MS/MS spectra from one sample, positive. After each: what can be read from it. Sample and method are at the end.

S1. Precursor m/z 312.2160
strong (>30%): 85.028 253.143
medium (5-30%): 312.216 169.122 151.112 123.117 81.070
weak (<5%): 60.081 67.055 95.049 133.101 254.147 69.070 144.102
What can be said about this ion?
acylcarnitine; CAR 10:2; C17H29NO4; [M+H]+. Eluted at 4.7 min.
Fragment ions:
  312.216 = precursor
  253.143 = C14H21O4+ (loss of C3H9N)
  169.122 = C10H17O2+
  151.112 = C10H15O+
  123.117 = C9H15+
  95.049 = C6H7O+
  85.028 = C4H5O2+
  81.070 = C6H9+
  67.055 = C5H7+
  60.081 = C3H10N+

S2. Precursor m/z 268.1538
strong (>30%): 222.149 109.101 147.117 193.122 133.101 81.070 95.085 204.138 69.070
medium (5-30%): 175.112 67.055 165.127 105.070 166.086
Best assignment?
Ion formula C14H22NO4+; adduct and structure open. Estimated probability 1.00. Eluted at 4.4 min.
Fragment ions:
  222.149 = C13H20NO2+ (loss of CH2O2)
  204.138 = C13H18NO+ (loss of CH2O2 + H2O)
  193.122 = C12H17O2+ (loss of C2H5NO2)
  175.112 = C12H15O+ (loss of C2H7NO3)
  166.086 = C9H12NO2+
  165.127 = C11H17O+
  147.117 = C11H15+
  109.101 = C8H13+
  105.070 = C8H9+
  95.085 = C7H11+
  81.070 = C6H9+
  69.070 = C5H9+
  67.055 = C5H7+

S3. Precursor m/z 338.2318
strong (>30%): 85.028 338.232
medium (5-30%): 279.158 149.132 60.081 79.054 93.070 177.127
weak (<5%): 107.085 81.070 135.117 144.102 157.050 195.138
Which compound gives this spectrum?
Lipid: CAR 12:3 (C19H31NO4, [M+H]+). Double-bond position and branching are not determined. Eluted at 4.6 min.
Fragment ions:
  338.232 = precursor
  279.158 = C16H23O4+ (loss of C3H9N)
  177.127 = C12H17O+
  149.132 = C11H17+
  93.070 = C7H9+
  85.028 = C4H5O2+
  79.054 = C6H7+
  60.081 = C3H10N+

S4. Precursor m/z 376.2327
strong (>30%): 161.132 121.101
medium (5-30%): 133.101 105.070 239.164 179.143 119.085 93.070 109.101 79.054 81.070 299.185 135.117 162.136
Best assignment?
Ion C18H34NO7+, likely [M+NH4]+ of C18H30O7; structure open. Estimated probability 1.00. Eluted at 4.8 min.
Fragment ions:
  299.185 = C16H27O5+ (loss of C2H7NO2)
  239.164 = C14H23O3+
  179.143 = C12H19O+
  161.132 = C12H17+
  135.117 = C10H15+
  121.101 = C9H13+
  119.085 = C9H11+
  109.101 = C8H13+
  105.070 = C8H9+
  93.070 = C7H9+
  81.070 = C6H9+
  79.054 = C6H7+

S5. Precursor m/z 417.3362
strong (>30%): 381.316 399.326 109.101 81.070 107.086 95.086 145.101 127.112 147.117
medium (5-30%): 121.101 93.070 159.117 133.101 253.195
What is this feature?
Ion formula C27H45O3+; adduct and structure open. Likely class: Steroids and steroid derivatives. Estimated probability 1.00. Eluted at 4.3 min.
Fragment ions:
  399.326 = C27H43O2+ (loss of H2O)
  381.316 = C27H41O+ (loss of 2 H2O)
  159.117 = C12H15+
  147.117 = C11H15+
  145.101 = C11H13+
  127.112 = C8H15O+
  121.101 = C9H13+
  109.101 = C8H13+
  107.086 = C8H11+
  95.086 = C7H11+
  93.070 = C7H9+
  81.070 = C6H9+

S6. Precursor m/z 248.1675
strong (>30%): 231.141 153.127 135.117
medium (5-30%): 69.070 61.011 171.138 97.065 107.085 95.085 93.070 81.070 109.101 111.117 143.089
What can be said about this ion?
Ion formula C12H26NO2S+; adduct and structure open. Estimated probability 0.98. Eluted at 4.5 min.
Fragment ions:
  231.141 = C12H23O2S+ (loss of NH3)
  171.138 = C10H19O2+ (loss of C2H7NS)
  153.127 = C10H17O+ (loss of C2H9NOS)
  143.089 = C8H15S+
  135.117 = C10H15+
  111.117 = C8H15+
  109.101 = C8H13+
  107.085 = C8H11+
  97.065 = C6H9O+
  95.085 = C7H11+
  93.070 = C7H9+
  81.070 = C6H9+
  69.070 = C5H9+
  61.011 = C2H5S+

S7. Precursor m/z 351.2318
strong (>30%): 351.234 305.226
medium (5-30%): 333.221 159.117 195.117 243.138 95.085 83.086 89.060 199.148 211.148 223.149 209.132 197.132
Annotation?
Ion formula C24H31O2+; adduct and structure open. Likely class: Steroids and steroid derivatives. Estimated probability 1.00. Eluted at 4.3 min.
Fragment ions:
  351.234 = precursor
  333.221 = C24H29O+ (loss of H2O)
  305.226 = C23H29+ (loss of CH2O2)
  243.138 = C16H19O2+
  223.149 = C17H19+
  211.148 = C16H19+
  209.132 = C16H17+
  199.148 = C15H19+
  197.132 = C15H17+
  195.117 = C15H15+
  159.117 = C12H15+
  95.085 = C7H11+
  83.086 = C6H11+

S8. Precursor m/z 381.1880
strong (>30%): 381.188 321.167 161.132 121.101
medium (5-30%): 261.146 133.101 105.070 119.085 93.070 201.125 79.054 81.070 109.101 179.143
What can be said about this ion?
Ion C18H30NaO7+, likely [M+Na]+ of C18H30O7; structure open. Estimated probability 0.99. Eluted at 4.8 min.
Fragment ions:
  381.188 = precursor
  321.167 = C16H26NaO5+ (loss of C2H4O2)
  261.146 = C14H22NaO3+
  201.125 = C12H18NaO+
  179.143 = C12H19O+
  161.132 = C12H17+
  121.101 = C9H13+
  119.085 = C9H11+
  109.101 = C8H13+
  105.070 = C8H9+
  93.070 = C7H9+
  81.070 = C6H9+
  79.054 = C6H7+

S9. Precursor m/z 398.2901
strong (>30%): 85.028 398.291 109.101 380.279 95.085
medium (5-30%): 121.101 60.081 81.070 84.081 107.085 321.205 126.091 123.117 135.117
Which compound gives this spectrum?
Level 3: CAR 15:2;O | C22H39NO5 | [M+H]+. Eluted at 4.4 min.
Fragment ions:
  398.291 = precursor
  380.279 = C22H38NO4+ (loss of H2O)
  321.205 = C19H29O4+ (loss of C3H11NO)
  135.117 = C10H15+
  126.091 = C7H12NO+
  123.117 = C9H15+
  121.101 = C9H13+
  109.101 = C8H13+
  107.085 = C8H11+
  95.085 = C7H11+
  85.028 = C4H5O2+
  84.081 = C5H10N+
  81.070 = C6H9+
  60.081 = C3H10N+

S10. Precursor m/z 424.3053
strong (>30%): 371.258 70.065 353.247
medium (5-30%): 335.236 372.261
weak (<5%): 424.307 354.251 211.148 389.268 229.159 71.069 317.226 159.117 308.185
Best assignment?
Ion formula C24H42NO5+; adduct and structure open. Likely class: Steroids and steroid derivatives. Estimated probability 1.00. Eluted at 4.8 min.
Fragment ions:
  424.307 = precursor
  371.258 = C24H35O3+ (loss of 2 H2O + NH3)
  353.247 = C24H33O2+ (loss of H9NO3)
  335.236 = C24H31O+ (loss of H11NO4)

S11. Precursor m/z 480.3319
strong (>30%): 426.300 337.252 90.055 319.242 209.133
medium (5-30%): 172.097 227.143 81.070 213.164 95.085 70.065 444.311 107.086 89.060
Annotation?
[M+H]+ of C27H45NO6: Ala-CA, CC(NC(=O)CCC(C)C1CCC2C3C(O)CC4CC(O)CCC4(C)C3CC(O)C12C)C(=O)O, or an isomer much like it. Likely class: Steroids and steroid derivatives. Estimated probability 0.93. Eluted at 4.6 min.
Fragment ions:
  444.311 = C27H42NO4+ (loss of 2 H2O)
  426.300 = C27H40NO3+ (loss of 3 H2O)
  337.252 = C24H33O+
  319.242 = C24H31+
  227.143 = C16H19O+
  213.164 = C16H21+
  209.133 = C16H17+
  172.097 = C8H14NO3+
  107.086 = C8H11+
  95.085 = C7H11+
  90.055 = C3H8NO2+
  81.070 = C6H9+
  70.065 = C4H8N+
Ranked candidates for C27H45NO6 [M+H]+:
  Ala-CA, CC(NC(=O)CCC(C)C1CCC2C3C(O)CC4CC(O)CCC4(C)C3CC(O)C12C)C(=O)O: 18%
  CC(CCC(=O)NCCC(=O)O)C1CCC2C3C(O)CC4CC(O)CCC4(C)C3CC(O)C12C: 3%
  none of these: 79%

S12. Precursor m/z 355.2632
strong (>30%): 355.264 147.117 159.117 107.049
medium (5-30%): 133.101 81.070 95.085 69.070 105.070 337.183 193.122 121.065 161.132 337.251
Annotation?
Ion formula C24H35O2+; adduct and structure open. Estimated probability 0.99. Eluted at 4.8 min.
Fragment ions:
  355.264 = precursor
  337.251 = C24H33O+ (loss of H2O)
  193.122 = C12H17O2+
  161.132 = C12H17+
  159.117 = C12H15+
  147.117 = C11H15+
  121.065 = C8H9O+
  107.049 = C7H7O+
  105.070 = C8H9+
  95.085 = C7H11+
  81.070 = C6H9+
  69.070 = C5H9+

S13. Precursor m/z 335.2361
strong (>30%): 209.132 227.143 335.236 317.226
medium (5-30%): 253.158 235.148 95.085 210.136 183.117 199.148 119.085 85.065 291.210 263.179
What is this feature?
Tentative composition C24H31O+. Estimated probability 0.85. Eluted at 4.6 min.
Fragment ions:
  335.236 = precursor
  317.226 = C24H29+ (loss of H2O)
  291.210 = C22H27+ (loss of C2H4O)
  263.179 = C20H23+ (loss of C4H8O)
  253.158 = C18H21O+ (loss of C6H10)
  235.148 = C18H19+
  227.143 = C16H19O+
  209.132 = C16H17+
  199.148 = C15H19+
  183.117 = C14H15+
  119.085 = C9H11+
  95.085 = C7H11+
  85.065 = C5H9O+

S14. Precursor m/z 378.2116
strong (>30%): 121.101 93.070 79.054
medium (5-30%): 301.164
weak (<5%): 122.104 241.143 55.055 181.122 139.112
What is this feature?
Ion C17H32NO8+, likely [M+NH4]+ of C17H28O8; structure open. Estimated probability 0.99. Eluted at 4.8 min.
Fragment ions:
  301.164 = C15H25O6+ (loss of C2H7NO2)
  121.101 = C9H13+
  93.070 = C7H9+
  79.054 = C6H7+
Ranked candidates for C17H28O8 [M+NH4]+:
  4,6,8-triacetyloxynonan-2-yl acetate, CC(=O)OC(C)CC(CC(CC(C)OC(C)=O)OC(C)=O)OC(C)=O: 21%
  [5-acetyloxy-3,3-bis(2-acetyloxyethyl)pentyl] acetate, CC(=O)OCCC(CCOC(C)=O)(CCOC(C)=O)CCOC(C)=O: 14%
  [(2R,3R,4R,5S)-3,4,5-triacetyloxynonan-2-yl] acetate, CCCCC(OC(C)=O)C(OC(C)=O)C(OC(C)=O)C(C)OC(C)=O: 6%
  none of these: 59%

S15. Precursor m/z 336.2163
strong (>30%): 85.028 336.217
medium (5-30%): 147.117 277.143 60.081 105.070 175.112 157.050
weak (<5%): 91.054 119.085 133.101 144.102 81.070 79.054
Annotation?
Ion formula C19H30NO4+; adduct and structure open. Likely class: Fatty Acyls. Estimated probability 1.00. Eluted at 4.3 min.
Fragment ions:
  336.217 = precursor
  277.143 = C16H21O4+ (loss of C3H9N)
  175.112 = C12H15O+
  157.050 = C7H9O4+
  147.117 = C11H15+
  119.085 = C9H11+
  105.070 = C8H9+
  91.054 = C7H7+
  85.028 = C4H5O2+
  60.081 = C3H10N+

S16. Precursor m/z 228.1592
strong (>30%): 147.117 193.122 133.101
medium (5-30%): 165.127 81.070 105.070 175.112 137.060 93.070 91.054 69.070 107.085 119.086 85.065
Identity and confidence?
Ion formula C12H22NO3+; adduct and structure open. Estimated probability 1.00. Eluted at 4.4 min.
Fragment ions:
  193.122 = C12H17O2+ (loss of H2O + NH3)
  175.112 = C12H15O+ (loss of 2 H2O + NH3)
  165.127 = C11H17O+ (loss of CH5NO2)
  147.117 = C11H15+ (loss of CH7NO3)
  119.086 = C9H11+
  107.085 = C8H11+
  105.070 = C8H9+
  93.070 = C7H9+
  91.054 = C7H7+
  85.065 = C5H9O+
  81.070 = C6H9+
  69.070 = C5H9+

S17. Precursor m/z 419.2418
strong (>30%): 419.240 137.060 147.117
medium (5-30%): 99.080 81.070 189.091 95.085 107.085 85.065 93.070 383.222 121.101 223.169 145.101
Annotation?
Unknown. Eluted at 4.4 min.

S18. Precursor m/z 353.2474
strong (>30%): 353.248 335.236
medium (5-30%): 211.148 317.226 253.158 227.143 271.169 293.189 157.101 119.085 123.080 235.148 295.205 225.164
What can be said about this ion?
Ion formula C24H33O2+; adduct and structure open. May be an in-source fragment. Estimated probability 1.00. Eluted at 4.9 min.
Fragment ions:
  353.248 = precursor
  335.236 = C24H31O+ (loss of H2O)
  317.226 = C24H29+ (loss of 2 H2O)
  295.205 = C21H27O+ (loss of C3H6O)
  293.189 = C21H25O+ (loss of C3H8O)
  271.169 = C18H23O2+ (loss of C6H10)
  253.158 = C18H21O+
  235.148 = C18H19+
  227.143 = C16H19O+
  225.164 = C17H21+
  211.148 = C16H19+
  157.101 = C12H13+
  123.080 = C8H11O+
  119.085 = C9H11+

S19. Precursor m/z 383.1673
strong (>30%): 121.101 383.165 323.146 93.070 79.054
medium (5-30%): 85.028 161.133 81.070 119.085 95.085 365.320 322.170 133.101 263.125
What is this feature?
Ion C17H28NaO8+, likely [M+Na]+ of C17H28O8; structure open. Likely class: Carboxylic acids and derivatives. Estimated probability 0.92. Eluted at 4.8 min.
Fragment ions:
  383.165 = precursor
  323.146 = C15H24NaO6+ (loss of C2H4O2)
  263.125 = C13H20NaO4+
  161.133 = C12H17+
  121.101 = C9H13+
  119.085 = C9H11+
  95.085 = C7H11+
  93.070 = C7H9+
  85.028 = C4H5O2+
  81.070 = C6H9+
  79.054 = C6H7+
Ranked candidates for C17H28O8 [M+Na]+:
  4,6,8-triacetyloxynonan-2-yl acetate, CC(=O)OC(C)CC(CC(CC(C)OC(C)=O)OC(C)=O)OC(C)=O: 6%
  [(2R,3R,4R,5S)-3,4,5-triacetyloxynonan-2-yl] acetate, CCCCC(OC(C)=O)C(OC(C)=O)C(OC(C)=O)C(C)OC(C)=O: 4%
  none of these: 90%

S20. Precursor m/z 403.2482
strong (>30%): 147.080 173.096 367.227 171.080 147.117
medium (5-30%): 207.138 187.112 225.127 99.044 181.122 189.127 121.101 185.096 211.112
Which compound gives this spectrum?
Ion C24H35O5+, likely [M+H]+ of C24H34O5; structure open. Likely class: Steroids and steroid derivatives. Estimated probability 0.99. Eluted at 4.3 min.
Fragment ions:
  367.227 = C24H31O3+ (loss of 2 H2O)
  225.127 = C16H17O+
  211.112 = C15H15O+
  207.138 = C13H19O2+
  189.127 = C13H17O+
  187.112 = C13H15O+
  185.096 = C13H13O+
  181.122 = C11H17O2+
  173.096 = C12H13O+
  171.080 = C12H11O+
  147.117 = C11H15+
  147.080 = C10H11O+
  121.101 = C9H13+
  99.044 = C5H7O2+

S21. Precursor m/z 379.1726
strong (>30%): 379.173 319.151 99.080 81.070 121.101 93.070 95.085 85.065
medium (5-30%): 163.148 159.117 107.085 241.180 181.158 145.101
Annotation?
Ion C18H28NaO7+, likely [M+Na]+ of C18H28O7; structure open. Estimated probability 0.95. Eluted at 4.7 min.
Fragment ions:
  379.173 = precursor
  319.151 = C16H24NaO5+ (loss of C2H4O2)
  241.180 = C14H25O3+
  181.158 = C12H21O+
  163.148 = C12H19+
  159.117 = C12H15+
  145.101 = C11H13+
  121.101 = C9H13+
  107.085 = C8H11+
  99.080 = C6H11O+
  95.085 = C7H11+
  93.070 = C7H9+
  85.065 = C5H9O+
  81.070 = C6H9+

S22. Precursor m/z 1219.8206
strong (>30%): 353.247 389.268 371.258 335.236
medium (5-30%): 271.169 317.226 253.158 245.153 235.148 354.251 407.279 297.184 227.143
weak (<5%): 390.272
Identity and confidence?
No confident match or formula. Eluted at 4.6 min.

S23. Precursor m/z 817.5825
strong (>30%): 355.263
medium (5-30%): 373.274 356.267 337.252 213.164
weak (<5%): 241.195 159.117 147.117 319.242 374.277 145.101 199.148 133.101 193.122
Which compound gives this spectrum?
Ion formula C48H81O10+; adduct and structure open. Likely class: Steroids and steroid derivatives. Estimated probability 1.00. Eluted at 4.3 min.
Fragment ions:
  373.274 = C24H37O3+
  355.263 = C24H35O2+
  337.252 = C24H33O+
  319.242 = C24H31+
  241.195 = C18H25+
  213.164 = C16H21+
  159.117 = C12H15+
  147.117 = C11H15+
Ranked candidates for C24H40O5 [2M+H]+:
  Muricholic acid, CC(CCC(=O)O)C1CCC2C3C(O)C(O)C4CC(O)CCC4(C)C3CCC12C: 30%
  none of these: 70%

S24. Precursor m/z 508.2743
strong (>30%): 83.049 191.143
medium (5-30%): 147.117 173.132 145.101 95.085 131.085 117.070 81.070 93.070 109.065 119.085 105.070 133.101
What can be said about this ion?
Ion C23H42NO11+, likely [M+NH4]+ of C23H38O11; structure open. Estimated probability 0.90. Eluted at 4.6 min.
Fragment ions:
  191.143 = C13H19O+
  173.132 = C13H17+
  147.117 = C11H15+
  145.101 = C11H13+
  131.085 = C10H11+
  119.085 = C9H11+
  117.070 = C9H9+
  109.065 = C7H9O+
  105.070 = C8H9+
  95.085 = C7H11+
  93.070 = C7H9+
  83.049 = C5H7O+
  81.070 = C6H9+

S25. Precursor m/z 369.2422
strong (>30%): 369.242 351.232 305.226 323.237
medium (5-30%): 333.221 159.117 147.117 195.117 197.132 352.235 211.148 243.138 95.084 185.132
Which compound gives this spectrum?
Ion formula C24H33O3+; adduct and structure open. Likely class: Steroids and steroid derivatives. Estimated probability 1.00. Eluted at 4.3 min.
Fragment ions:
  369.242 = precursor
  351.232 = C24H31O2+ (loss of H2O)
  333.221 = C24H29O+ (loss of 2 H2O)
  323.237 = C23H31O+ (loss of CH2O2)
  305.226 = C23H29+ (loss of CH2O2 + H2O)
  243.138 = C16H19O2+
  211.148 = C16H19+
  197.132 = C15H17+
  195.117 = C15H15+
  185.132 = C14H17+
  159.117 = C12H15+
  147.117 = C11H15+

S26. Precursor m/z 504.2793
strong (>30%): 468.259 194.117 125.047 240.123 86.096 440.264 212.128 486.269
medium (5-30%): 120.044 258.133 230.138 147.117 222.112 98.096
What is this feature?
Ion formula C24H42NO10+; adduct and structure open. Estimated probability 0.97. Eluted at 4.6 min.
Fragment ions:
  486.269 = C24H40NO9+ (loss of H2O)
  468.259 = C24H38NO8+ (loss of 2 H2O)
  440.264 = C23H38NO7+ (loss of CH2O2 + H2O)
  258.133 = C12H20NO5+
  240.123 = C12H18NO4+
  230.138 = C11H20NO4+
  222.112 = C12H16NO3+
  212.128 = C11H18NO3+
  194.117 = C11H16NO2+
  147.117 = C11H15+
  125.047 = C6H7NO2+•
  120.044 = C7H6NO+
  98.096 = C6H12N+
  86.096 = C5H12N+

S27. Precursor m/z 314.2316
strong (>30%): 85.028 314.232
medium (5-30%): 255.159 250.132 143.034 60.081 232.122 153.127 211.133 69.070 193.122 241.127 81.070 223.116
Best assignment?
[M+H]+ of CAR 10:1, C17H31NO4 (rule-based lipid annotation). Eluted at 4.4 min.
Fragment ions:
  314.232 = precursor
  255.159 = C14H23O4+ (loss of C3H9N)
  211.133 = C12H19O3+
  153.127 = C10H17O+
  143.034 = C6H7O4+
  85.028 = C4H5O2+
  81.070 = C6H9+
  69.070 = C5H9+
  60.081 = C3H10N+

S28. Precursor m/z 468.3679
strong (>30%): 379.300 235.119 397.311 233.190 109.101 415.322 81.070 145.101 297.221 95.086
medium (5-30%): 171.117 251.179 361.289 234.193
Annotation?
Ion C27H50NO5+, likely [M+NH4]+ of C27H46O5; structure open. Estimated probability 0.90. Eluted at 4.7 min.
Fragment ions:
  415.322 = C27H43O3+ (loss of 2 H2O + NH3)
  397.311 = C27H41O2+ (loss of H9NO3)
  379.300 = C27H39O+ (loss of H11NO4)
  251.179 = C19H23+
  233.190 = C16H25O+
  171.117 = C13H15+
  145.101 = C11H13+
  109.101 = C8H13+
  95.086 = C7H11+
  81.070 = C6H9+

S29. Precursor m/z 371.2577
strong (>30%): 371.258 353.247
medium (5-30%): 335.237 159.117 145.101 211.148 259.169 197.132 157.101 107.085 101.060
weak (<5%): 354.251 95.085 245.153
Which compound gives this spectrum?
Ion formula C24H35O3+; adduct and structure open. Likely class: Steroids and steroid derivatives. May be an in-source fragment. Estimated probability 1.00. Eluted at 4.8 min.
Fragment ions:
  371.258 = precursor
  353.247 = C24H33O2+ (loss of H2O)
  335.237 = C24H31O+ (loss of 2 H2O)
  259.169 = C17H23O2+
  245.153 = C16H21O2+
  211.148 = C16H19+
  197.132 = C15H17+
  159.117 = C12H15+
  157.101 = C12H13+
  145.101 = C11H13+
  107.085 = C8H11+
  101.060 = C5H9O2+
  95.085 = C7H11+

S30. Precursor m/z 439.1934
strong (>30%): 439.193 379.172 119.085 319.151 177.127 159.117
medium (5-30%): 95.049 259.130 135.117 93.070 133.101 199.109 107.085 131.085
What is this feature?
Ion C20H32NaO9+, likely [M+Na]+ of C20H32O9; structure open. Likely class: Carboxylic acids and derivatives. Estimated probability 0.96. Eluted at 4.7 min.
Fragment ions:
  439.193 = precursor
  379.172 = C18H28NaO7+ (loss of C2H4O2)
  319.151 = C16H24NaO5+
  259.130 = C14H20NaO3+
  199.109 = C12H16NaO+
  177.127 = C12H17O+
  159.117 = C12H15+
  135.117 = C10H15+
  131.085 = C10H11+
  119.085 = C9H11+
  107.085 = C8H11+
  95.049 = C6H7O+
  93.070 = C7H9+

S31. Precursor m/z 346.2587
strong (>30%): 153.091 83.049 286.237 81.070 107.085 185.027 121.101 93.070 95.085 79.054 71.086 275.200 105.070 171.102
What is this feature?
Ion formula C18H36NO5+; adduct and structure open. Estimated probability 0.99. Eluted at 4.3 min.
Fragment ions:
  286.237 = C16H32NO3+ (loss of C2H4O2)
  275.200 = C18H27O2+ (loss of H9NO3)
  171.102 = C9H15O3+
  153.091 = C9H13O2+
  121.101 = C9H13+
  107.085 = C8H11+
  105.070 = C8H9+
  95.085 = C7H11+
  93.070 = C7H9+
  83.049 = C5H7O+
  81.070 = C6H9+
  79.054 = C6H7+
  71.086 = C5H11+

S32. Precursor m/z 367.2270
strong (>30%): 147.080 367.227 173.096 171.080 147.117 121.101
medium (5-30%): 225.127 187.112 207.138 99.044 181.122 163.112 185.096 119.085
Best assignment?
Ion formula C24H31O3+; adduct and structure open. Likely class: Steroids and steroid derivatives. Estimated probability 0.99. Eluted at 4.3 min.
Fragment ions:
  367.227 = precursor
  225.127 = C16H17O+
  207.138 = C13H19O2+
  187.112 = C13H15O+
  185.096 = C13H13O+
  181.122 = C11H17O2+
  173.096 = C12H13O+
  171.080 = C12H11O+
  163.112 = C11H15O+
  147.117 = C11H15+
  147.080 = C10H11O+
  121.101 = C9H13+
  119.085 = C9H11+
  99.044 = C5H7O2+

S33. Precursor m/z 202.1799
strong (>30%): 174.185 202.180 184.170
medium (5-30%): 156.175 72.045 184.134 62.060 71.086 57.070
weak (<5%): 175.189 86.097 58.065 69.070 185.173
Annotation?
Ion C11H24NO2+, likely [M+H]+ of C11H23NO2; structure open. Estimated probability 0.99. Eluted at 4.5 min.
Fragment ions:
  202.180 = precursor
  184.170 = C11H22NO+ (loss of H2O)
  174.185 = C10H24NO+ (loss of CO)
  156.175 = C10H22N+ (loss of CH2O2)
  86.097 = C5H12N+
  72.045 = C3H6NO+
  71.086 = C5H11+
  62.060 = C2H8NO+
  57.070 = C4H9+
Ranked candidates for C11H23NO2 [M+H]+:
  CCCCCCCCN(C=O)CCO (in silico): 19%
  none of these: 81%

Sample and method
Species: Homo sapiens
Acquired on: Q Exactive
Study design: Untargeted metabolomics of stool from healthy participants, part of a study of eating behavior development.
Method: C18 RP-UHPLC, Q Exactive, positive mode
Extract: ethanol-water (9:1)
Material: stool
Clinical group: healthy
Dataset: SEED Group - Eating behavior development in infants
